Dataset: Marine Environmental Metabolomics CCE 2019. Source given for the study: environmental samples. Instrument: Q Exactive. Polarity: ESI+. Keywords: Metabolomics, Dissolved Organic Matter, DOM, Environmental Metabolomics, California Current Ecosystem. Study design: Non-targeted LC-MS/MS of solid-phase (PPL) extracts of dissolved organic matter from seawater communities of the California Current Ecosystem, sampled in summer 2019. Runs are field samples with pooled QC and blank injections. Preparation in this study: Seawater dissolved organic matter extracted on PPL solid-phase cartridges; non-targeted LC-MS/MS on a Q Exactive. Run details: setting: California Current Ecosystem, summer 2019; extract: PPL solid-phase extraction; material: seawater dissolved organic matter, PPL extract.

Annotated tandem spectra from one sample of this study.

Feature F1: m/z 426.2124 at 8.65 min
strong (>30%): 229.1217 243.1381 [C16H19O2+] 271.1330 289.1442 [C17H21O4+] 299.1285 [C18H19O4+] 313.1440 [C19H21O4+] 317.1390 [C18H21O5+] 331.1542 [C19H23O5+ (loss of C2H9NO3)] 345.1324 349.1651 [C19H25O6+ (loss of C2H7NO2)] 359.1497 [C20H23O6+ (loss of CH9NO2)] 363.1800 [C20H27O6+ (loss of CH5NO2)] 377.1598 [C20H25O7+ (loss of CH7NO)] 391.1703 391.2215 409.1842
medium (5-30%): 119.0857 [C9H11+] 157.1014 [C12H13+] 211.1121 [C15H15O+] 225.1264 257.1171 285.1492 [C18H21O3+] 299.1638 [C19H23O3+] 303.1603 [C18H23O4+] 331.1917 [C20H27O4+ (loss of CH5NO4)] 345.1701 [C20H25O5+ (loss of CH7NO3)] 373.1614 373.2057
Call: C21H32NO8+; most likely C21H28O8 as [M+NH4]+. No structure assigned. Confidence 0.94.

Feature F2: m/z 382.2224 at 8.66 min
strong (>30%): 245.1177 259.1325 269.1538 [C18H21O2+] 273.1126 287.1276 [C17H19O4+ (loss of C3H13NO2)] 287.1645 [C18H23O3+ (loss of C2H9NO3)] 301.1801 [C19H25O3+ (loss of CH7NO3)] 305.1381 [C17H21O5+ (loss of C3H11NO)] 305.1746 [C18H25O4+ (loss of C2H7NO2)] 315.1599 [C19H23O4+ (loss of CH9NO2)] 319.1537 [C18H23O5+ (loss of C2H9NO)] 319.1906 [C19H27O4+ (loss of CH5NO2)] 329.1749 [C20H25O4+ (loss of 2 H2O + NH3)] 333.1334 333.1702 [C19H25O5+ (loss of CH7NO)] 347.1477 347.1858 [C20H27O5+ (loss of H2O + NH3)] 365.1581 365.1967 [C20H29O6+ (loss of NH3)]
medium (5-30%): 101.0602 [C5H9O2+] 157.1014 [C12H13+] 171.1169 [C13H15+] 217.1228 [C14H17O2+] 227.1071 231.1383 [C15H19O2+] 241.1595 [C17H21O+] 259.1694 [C17H23O2+] 273.1485 [C17H21O3+]
Call: C20H32NO6+; most likely C20H28O6 as [M+NH4]+. No structure assigned. Confidence 0.95.

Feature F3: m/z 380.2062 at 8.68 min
strong (>30%): 257.1539 [C17H21O2+] 285.1488 [C18H21O3+ (loss of C2H9NO3)] 299.1646 [C19H23O3+ (loss of CH7NO3)] 303.1595 [C18H23O4+ (loss of C2H7NO2)] 317.1753 [C19H25O4+ (loss of CH5NO2)] 331.1546 [C19H23O5+ (loss of CH7NO)] 345.1699 [C20H25O5+ (loss of H2O + NH3)] 363.1808 [C20H27O6+ (loss of NH3)]
medium (5-30%): 107.0859 [C8H11+] 159.1172 [C12H15+] 171.1167 [C13H15+] 197.1327 [C15H17+] 211.1483 [C16H19+] 215.1067 [C14H15O2+] 225.1279 229.1229 [C15H17O2+] 239.1430 [C17H19O+] 243.1020 243.1387 [C16H19O2+] 257.1183 267.1384 [C18H19O2+] 271.1331 [C17H19O3+] 271.1688 303.1225 [C17H19O5+ (loss of C3H11NO)] 313.1444 [C19H21O4+ (loss of CH9NO2)] 327.1595 [C20H23O4+ (loss of 2 H2O + NH3)] 345.2070 363.1418
Call: C20H30NO6+; most likely C20H26O6 as [M+NH4]+. No structure assigned. Confidence 0.98.

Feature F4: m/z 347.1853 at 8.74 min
strong (>30%): 119.0860 [C9H11+] 157.1014 [C12H13+] 159.1165 [C12H15+] 171.1174 [C13H15+] 199.1119 [C14H15O+] 213.1277 [C15H17O+] 227.1065 [C15H15O2+] 227.1420 241.1223 [C16H17O2+] 241.1582 255.1381 [C17H19O2+ (loss of C3H8O3)] 269.1537 [C18H21O2+ (loss of C2H6O3)] 283.1693 [C19H23O2+ (loss of CH2O2 + H2O)] 287.1278 [C17H19O4+ (loss of C3H8O)] 287.1642 [C18H23O3+ (loss of C2H4O2)] 301.1801 [C19H25O3+ (loss of CH2O2)] 311.1644 [C20H23O3+ (loss of 2 H2O)] 315.1593 [C19H23O4+ (loss of CH4O)] 329.1750 [C20H25O4+ (loss of H2O)] 347.1857 [C20H27O5+ precursor]
medium (5-30%): 145.1012 [C11H13+] 183.1171 [C14H15+] 185.1329 [C14H17+] 197.1330 [C15H17+] 213.0922 [C14H13O2+] 255.1015 269.1174 [C17H17O3+ (loss of C3H10O2)] 315.1231
Call: Composition C20H27O5+; not identified further. Confidence 0.99.

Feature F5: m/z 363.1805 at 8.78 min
strong (>30%): 107.0858 [C8H11+] 119.0858 [C9H11+] 157.1013 [C12H13+] 161.0959 [C11H13O+] 171.1170 [C13H15+] 197.1328 [C15H17+] 199.1118 [C14H15O+] 201.0910 [C13H13O2+] 211.1122 [C15H15O+] 215.1069 [C14H15O2+] 225.1269 229.1226 [C15H17O2+] 239.1434 [C17H19O+] 243.1380 [C16H19O2+] 255.1740 [C18H23O+] 257.1535 [C17H21O2+] 267.1380 [C18H19O2+ (loss of C2H8O4)] 271.1331 [C17H19O3+ (loss of C3H8O3)] 285.1486 [C18H21O3+ (loss of C2H6O3)] 299.1644 [C19H23O3+ (loss of CH2O2 + H2O)] 303.1592 [C18H23O4+ (loss of C2H4O2)] 313.1437 [C19H21O4+ (loss of CH6O2)] 317.1747 [C19H25O4+ (loss of CH2O2)] 327.1593 [C20H23O4+ (loss of 2 H2O)] 331.1541 [C19H23O5+ (loss of CH4O)] 345.1697 [C20H25O5+ (loss of H2O)] 346.1713 363.1798 [C20H27O6+ precursor]
Call: Composition C20H27O6+; not identified further. Confidence 1.00.

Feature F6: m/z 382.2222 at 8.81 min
strong (>30%): 231.1381 [C15H19O2+] 245.1161 245.1539 [C16H21O2+] 259.1691 [C17H23O2+] 269.1537 [C18H21O2+] 287.1642 [C18H23O3+ (loss of C2H9NO3)] 301.1794 [C19H25O3+ (loss of CH7NO3)] 305.1747 [C18H25O4+ (loss of C2H7NO2)] 315.1593 [C19H23O4+ (loss of CH9NO2)] 319.1904 [C19H27O4+ (loss of CH5NO2)] 329.1751 [C20H25O4+ (loss of 2 H2O + NH3)] 333.1697 [C19H25O5+ (loss of CH7NO)] 347.1849 [C20H27O5+ (loss of H2O + NH3)] 365.1582 365.1966 [C20H29O6+ (loss of NH3)]
medium (5-30%): 119.0860 [C9H11+] 159.1165 [C12H15+] 185.1318 217.1229 [C14H17O2+] 241.1589 [C17H21O+] 259.1334 273.1484 [C17H21O3+] 273.1815 287.1275 [C17H19O4+ (loss of C3H13NO2)] 305.1384 [C17H21O5+ (loss of C3H11NO)] 319.1542 [C18H23O5+ (loss of C2H9NO)] 333.1322 347.1465
Call: C20H32NO6+; most likely C20H28O6 as [M+NH4]+. No structure assigned. Confidence 0.98.

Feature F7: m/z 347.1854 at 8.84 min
strong (>30%): 171.1166 [C13H15+] 199.1120 [C14H15O+] 227.1067 [C15H15O2+] 241.1228 [C16H17O2+] 241.1578 255.1378 [C17H19O2+ (loss of C3H8O3)] 269.1537 [C18H21O2+ (loss of C2H6O3)] 283.1693 [C19H23O2+ (loss of CH2O2 + H2O)] 287.1277 [C17H19O4+ (loss of C3H8O)] 287.1602 301.1795 [C19H25O3+ (loss of CH2O2)] 311.1640 [C20H23O3+ (loss of 2 H2O)] 315.1588 [C19H23O4+ (loss of CH4O)] 329.1745 [C20H25O4+ (loss of H2O)] 347.1854 [C20H27O5+ precursor]
medium (5-30%): 107.0858 [C8H11+] 157.1013 [C12H13+] 159.1167 [C12H15+] 183.1170 [C14H15+] 185.0960 [C13H13O+] 213.1278 [C15H17O+] 223.1483 [C17H19+] 227.1427 [C16H19O+] 255.1012 255.1738 269.1175 [C17H17O3+ (loss of C3H10O2)] 315.1223 329.1379
Call: Composition C20H27O5+; not identified further. Confidence 1.00.

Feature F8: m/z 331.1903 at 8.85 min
strong (>30%): 171.1169 [C13H15+] 183.1169 [C14H15+] 211.1122 [C15H15O+] 211.1482 [C16H19+] 229.1223 [C15H17O2+] 257.1535 [C17H21O2+ (loss of C3H6O2)] 267.1746 [C19H23O+ (loss of CH2O2 + H2O)] 271.1363 271.1678 285.1850 [C19H25O2+ (loss of CH2O2)] 313.1799 [C20H25O3+ (loss of H2O)] 331.1908 [C20H27O4+ precursor]
medium (5-30%): 107.0858 [C8H11+] 119.0856 [C9H11+] 133.1016 [C10H13+] 145.1010 [C11H13+] 157.1011 [C12H13+] 169.1009 [C13H13+] 173.0962 [C12H13O+] 197.1321 [C15H17+] 223.1477 225.1281 [C16H17O+] 225.1637 [C17H21+] 253.1224 [C17H17O2+ (loss of C3H10O2)] 253.1599 [C18H21O+ (loss of C2H6O3)] 257.1168 285.1485 [C18H21O3+ (loss of C2H6O)] 313.1432
Call: Composition C20H27O4+; not identified further. Confidence 1.00.

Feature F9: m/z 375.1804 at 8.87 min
strong (>30%): 269.1542 [C18H21O2+] 297.1487 [C19H21O3+ (loss of C2H6O3)] 315.1606 [C19H23O4+ (loss of C2H4O2)] 357.1702 [C21H25O5+ (loss of H2O)] 375.1794 [C21H27O6+ precursor]
medium (5-30%): 157.1015 [C12H13+] 159.1167 [C12H15+] 171.1168 [C13H15+] 173.0968 [C12H13O+] 185.0962 [C13H13O+] 195.1170 [C15H15+] 199.1110 209.1326 [C16H17+] 213.0917 [C14H13O2+] 213.1278 [C15H17O+] 223.1483 [C17H19+] 227.1065 [C15H15O2+] 237.1275 [C17H17O+] 241.1225 [C16H17O2+] 251.1429 [C18H19O+] 253.1593 [C18H21O+] 255.1382 [C17H19O2+] 269.1182 [C17H17O3+] 283.1332 [C18H19O3+ (loss of C3H8O3)] 311.1640 [C20H23O3+ (loss of CH2O2 + H2O)] 329.1754 [C20H25O4+ (loss of CH2O2)] 339.1596 [C21H23O4+ (loss of 2 H2O)] 343.1542 [C20H23O5+ (loss of CH4O)]
Call: Composition C21H27O6+; not identified further. Confidence 1.00.

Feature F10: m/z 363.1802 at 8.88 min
strong (>30%): 133.1013 [C10H13+] 157.1015 [C12H13+] 169.1013 [C13H13+] 171.1169 [C13H15+] 173.0955 173.1322 [C13H17+] 183.1177 [C14H15+] 197.1327 [C15H17+] 201.1267 211.1125 [C15H15O+] 215.1432 [C15H19O+] 225.1281 [C16H17O+] 239.1423 243.1015 [C15H15O3+] 243.1376 253.1221 [C17H17O2+] 257.1173 [C16H17O3+] 257.1537 [C17H21O2+] 271.1333 [C17H19O3+ (loss of C3H8O3)] 285.1489 [C18H21O3+ (loss of C2H6O3)] 299.1647 [C19H23O3+ (loss of CH2O2 + H2O)] 303.1237 [C17H19O5+ (loss of C3H8O)] 303.1598 [C18H23O4+ (loss of C2H4O2)] 313.1443 [C19H21O4+ (loss of CH6O2)] 317.1750 [C19H25O4+ (loss of CH2O2)] 331.1543 [C19H23O5+ (loss of CH4O)] 345.1693 [C20H25O5+ (loss of H2O)] 363.1798 [C20H27O6+ precursor]
Call: C20H27O6+; most likely C20H26O6 as [M+H]+. No structure assigned. Confidence 0.90.

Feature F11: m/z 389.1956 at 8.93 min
strong (>30%): 283.1692 [C19H23O2+] 311.1644 [C20H23O3+ (loss of C2H6O3)] 329.1752 [C20H25O4+ (loss of C2H4O2)] 343.1907 [C21H27O4+ (loss of CH2O2)] 357.1701 [C21H25O5+ (loss of CH4O)] 389.1947 [C22H29O6+ precursor]
medium (5-30%): 105.0700 [C8H9+] 107.0859 [C8H11+] 119.0856 [C9H11+] 121.1014 [C9H13+] 145.1014 [C11H13+] 157.1015 [C12H13+] 159.1171 [C12H15+] 173.0959 [C12H13O+] 183.1171 [C14H15+] 197.0962 [C14H13O+] 199.1123 [C14H15O+] 241.1211 251.1430 [C18H19O+] 255.1382 [C17H19O2+] 269.1182 [C17H17O3+] 269.1532 283.1323 293.1532 [C20H21O2+ (loss of C2H8O4)] 297.1486 [C19H21O3+ (loss of C3H8O3)] 311.1281 [C19H19O4+ (loss of C3H10O2)] 357.1324 371.1846
Call: Composition C22H29O6+; not identified further. Confidence 1.00.

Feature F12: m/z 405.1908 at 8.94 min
strong (>30%): 267.1378 [C18H19O2+] 327.1585 405.1919 [C22H29O7+ precursor]
medium (5-30%): 107.0857 [C8H11+] 119.0858 [C9H11+] 133.1010 [C10H13+] 145.1013 [C11H13+] 171.1167 [C13H15+] 183.1172 [C14H15+] 197.0961 [C14H13O+] 211.1477 [C16H19+] 213.1272 [C15H17O+] 225.1283 [C16H17O+] 229.1225 [C15H17O2+] 239.1058 239.1430 [C17H19O+] 243.1385 [C16H19O2+] 271.1321 281.1538 [C19H21O2+] 285.1493 [C18H21O3+] 295.1329 [C19H19O3+] 299.1279 [C18H19O4+] 299.1642 [C19H23O3+] 345.1693 [C20H25O5+ (loss of C2H4O2)] 355.1522 373.1620 387.1780 387.2183
Call: Composition C22H29O7+; not identified further. Confidence 1.00.

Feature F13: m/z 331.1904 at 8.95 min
strong (>30%): 109.1015 [C8H13+] 111.1172 [C8H15+] 159.0805 [C11H11O+] 313.1801 [C20H25O3+ (loss of H2O)] 331.1906 [C20H27O4+ precursor]
medium (5-30%): 157.1015 [C12H13+] 169.1010 [C13H13+] 171.1169 [C13H15+] 173.0966 [C12H13O+] 183.1168 [C14H15+] 185.0961 [C13H13O+] 187.1117 [C13H15O+] 197.0964 [C14H13O+] 197.1332 [C15H17+] 203.0697 211.1120 [C15H15O+] 211.1474 225.1273 [C16H17O+] 225.1629 229.1228 [C15H17O2+] 239.1065 253.1229 [C17H17O2+ (loss of C3H10O2)] 267.1745 [C19H23O+ (loss of CH2O2 + H2O)] 269.1902 [C19H25O+ (loss of CH2O3)] 271.1332 [C17H19O3+ (loss of C3H8O)] 271.1690 [C18H23O2+ (loss of C2H4O2)] 285.1490 [C18H21O3+ (loss of C2H6O)] 285.1852 [C19H25O2+ (loss of CH2O2)]
Call: Composition C20H27O4+; not identified further. Confidence 1.00.

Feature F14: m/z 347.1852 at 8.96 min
strong (>30%): 157.1011 [C12H13+] 171.1164 [C13H15+] 183.1173 [C14H15+] 199.1117 [C14H15O+] 227.1064 [C15H15O2+] 227.1426 241.1217 241.1586 [C17H21O+] 255.1380 [C17H19O2+ (loss of C3H8O3)] 269.1540 [C18H21O2+ (loss of C2H6O3)] 283.1692 [C19H23O2+ (loss of CH2O2 + H2O)] 287.1285 [C17H19O4+ (loss of C3H8O)] 287.1645 [C18H23O3+ (loss of C2H4O2)] 301.1803 [C19H25O3+ (loss of CH2O2)] 311.1641 [C20H23O3+ (loss of 2 H2O)] 315.1590 [C19H23O4+ (loss of CH4O)] 329.1754 [C20H25O4+ (loss of H2O)] 347.1859 [C20H27O5+ precursor]
medium (5-30%): 133.1014 [C10H13+] 145.1013 [C11H13+] 159.1167 [C12H15+] 185.0964 [C13H13O+] 185.1330 [C14H17+] 213.1280 [C15H17O+] 213.1641 [C16H21+] 255.1003 269.1179 [C17H17O3+ (loss of C3H10O2)] 329.1396
Call: Composition C20H27O5+; not identified further. Confidence 1.00.

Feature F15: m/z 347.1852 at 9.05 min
strong (>30%): 157.1011 [C12H13+] 171.1170 [C13H15+] 183.1169 [C14H15+] 199.1123 [C14H15O+] 213.1273 [C15H17O+] 227.1065 [C15H15O2+] 227.1420 241.1222 [C16H17O2+] 255.1384 [C17H19O2+ (loss of C3H8O3)] 269.1193 269.1532 [C18H21O2+ (loss of C2H6O3)] 283.1689 [C19H23O2+ (loss of CH2O2 + H2O)] 287.1281 [C17H19O4+ (loss of C3H8O)] 287.1642 [C18H23O3+ (loss of C2H4O2)] 301.1800 [C19H25O3+ (loss of CH2O2)] 315.1595 [C19H23O4+ (loss of CH4O)] 329.1747 [C20H25O4+ (loss of H2O)] 347.1855 [C20H27O5+ precursor]
medium (5-30%): 107.0857 [C8H11+] 159.1170 [C12H15+] 173.0961 [C12H13O+] 185.1320 [C14H17+] 187.1119 [C13H15O+] 199.1482 [C15H19+] 209.1328 [C16H17+] 241.1576 297.1487 [C19H21O3+ (loss of CH6O2)] 311.1647 [C20H23O3+ (loss of 2 H2O)]
Call: Composition C20H27O5+; not identified further. Confidence 1.00.

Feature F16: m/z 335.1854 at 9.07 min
strong (>30%): 159.1173 [C12H15+] 169.1012 [C13H13+] 171.1168 [C13H15+] 173.0963 [C12H13O+] 201.0914 [C13H13O2+] 201.1274 [C14H17O+] 211.1479 [C16H19+] 215.1067 [C14H15O2+] 215.1430 [C15H19O+] 229.1221 [C15H17O2+] 243.1010 243.1382 [C16H19O2+ (loss of C3H8O3)] 257.1165 257.1540 [C17H21O2+ (loss of C2H6O3)] 261.1497 [C16H21O3+ (loss of C3H6O2)] 275.1283 [C16H19O4+ (loss of C3H8O)] 275.1646 [C17H23O3+ (loss of C2H4O2)] 285.1486 [C18H21O3+ (loss of CH6O2)] 289.1796 [C18H25O3+ (loss of CH2O2)] 303.1596 [C18H23O4+ (loss of CH4O)] 317.1751 [C19H25O4+ (loss of H2O)] 335.1850 [C19H27O5+ precursor]
medium (5-30%): 157.1013 [C12H13+] 161.0960 [C11H13O+] 187.1118 [C13H15O+] 197.1324 [C15H17+] 271.1695 [C18H23O2+ (loss of CH2O2 + H2O)] 299.1645 [C19H23O3+ (loss of 2 H2O)]
Call: Composition C19H27O5+; not identified further. Confidence 1.00.

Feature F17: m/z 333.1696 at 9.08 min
strong (>30%): 107.0858 [C8H11+] 119.0857 [C9H11+] 145.1015 [C11H13+] 157.1011 [C12H13+] 159.1171 [C12H15+] 171.1168 [C13H15+] 199.1113 [C14H15O+] 213.0908 [C14H13O2+] 213.1273 [C15H17O+] 227.1081 [C15H15O2+] 227.1436 [C16H19O+] 241.1226 [C16H17O2+ (loss of C3H8O3)] 245.1536 [C16H21O2+ (loss of C3H4O3)] 255.1382 [C17H19O2+ (loss of C2H6O3)] 273.1484 [C17H21O3+ (loss of C2H4O2)] 287.1643 [C18H23O3+ (loss of CH2O2)] 287.2003 301.1432 [C18H21O4+ (loss of CH4O)] 315.1595 [C19H23O4+ (loss of H2O)] 315.1958 333.1692 [C19H25O5+ precursor]
medium (5-30%): 95.0862 [C7H11+] 133.1012 [C10H13+] 185.1326 [C14H17+] 209.1327 [C16H17+] 217.1220 [C14H17O2+] 259.1328 [C16H19O3+ (loss of C3H6O2)] 269.1538 [C18H21O2+ (loss of CH2O2 + H2O)]
Call: Composition C19H25O5+; not identified further. Confidence 1.00.

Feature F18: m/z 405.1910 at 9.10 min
strong (>30%): 327.1592 [C20H23O4+ (loss of C2H6O3)] 405.1898 [C22H29O7+ precursor]
medium (5-30%): 81.0705 [C6H9+] 107.0858 [C8H11+] 119.0859 [C9H11+] 133.1014 [C10H13+] 143.0862 [C11H11+] 145.1013 [C11H13+] 157.1014 [C12H13+] 211.1120 [C15H15O+] 225.1275 [C16H17O+] 229.1227 [C15H17O2+] 239.1070 [C16H15O2+] 239.1431 [C17H19O+] 243.1385 [C16H19O2+] 253.1227 [C17H17O2+] 257.1539 [C17H21O2+] 267.1389 [C18H19O2+] 285.1494 [C18H21O3+] 295.1331 [C19H19O3+] 299.1642 [C19H23O3+] 309.1490 [C20H21O3+ (loss of C2H8O4)] 313.1437 [C19H21O4+ (loss of C3H8O3)] 345.1690 369.1689 373.1631 387.1787 387.2226
Call: Composition C22H29O7+; not identified further. Confidence 1.00.

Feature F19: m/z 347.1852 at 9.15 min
strong (>30%): 157.1016 [C12H13+] 183.1169 [C14H15+] 199.1124 [C14H15O+] 227.1061 227.1430 [C16H19O+] 241.1221 [C16H17O2+] 241.1582 269.1527 283.1691 [C19H23O2+ (loss of CH2O2 + H2O)] 287.1281 [C17H19O4+ (loss of C3H8O)] 287.1641 [C18H23O3+ (loss of C2H4O2)] 301.1803 [C19H25O3+ (loss of CH2O2)] 315.1595 [C19H23O4+ (loss of CH4O)] 329.1747 [C20H25O4+ (loss of H2O)] 347.1854 [C20H27O5+ precursor]
medium (5-30%): 105.0703 [C8H9+] 145.1011 [C11H13+] 159.1169 [C12H15+] 171.1171 [C13H15+] 173.0965 [C12H13O+] 185.1328 [C14H17+] 187.1116 [C13H15O+] 197.1325 [C15H17+] 213.1271 [C15H17O+] 223.1481 [C17H19+] 255.1395 [C17H19O2+ (loss of C3H8O3)] 269.1200 315.1238
Call: Composition C20H27O5+; not identified further. Confidence 0.99.

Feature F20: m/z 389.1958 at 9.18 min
strong (>30%): 171.1167 [C13H15+] 311.1647 [C20H23O3+ (loss of C2H6O3)] 329.1754 [C20H25O4+ (loss of C2H4O2)] 371.1854 [C22H27O5+ (loss of H2O)] 389.1958 [C22H29O6+ precursor]
medium (5-30%): 95.0862 [C7H11+] 107.0860 [C8H11+] 131.0859 [C10H11+] 133.1014 [C10H13+] 145.1013 [C11H13+] 157.1020 [C12H13+] 159.1172 [C12H15+] 173.0966 [C12H13O+] 185.1328 [C14H17+] 187.1122 [C13H15O+] 213.1279 [C15H17O+] 223.1124 [C16H15O+] 237.1280 [C17H17O+] 241.1231 [C16H17O2+] 251.1433 [C18H19O+] 269.1179 [C17H17O3+] 269.1521 283.1333 [C18H19O3+] 283.1694 [C19H23O2+] 297.1494 [C19H21O3+ (loss of C3H8O3)] 329.1376 343.1911 [C21H27O4+ (loss of CH2O2)] 357.1708 [C21H25O5+ (loss of CH4O)]
Call: Composition C22H29O6+; not identified further. Confidence 1.00.
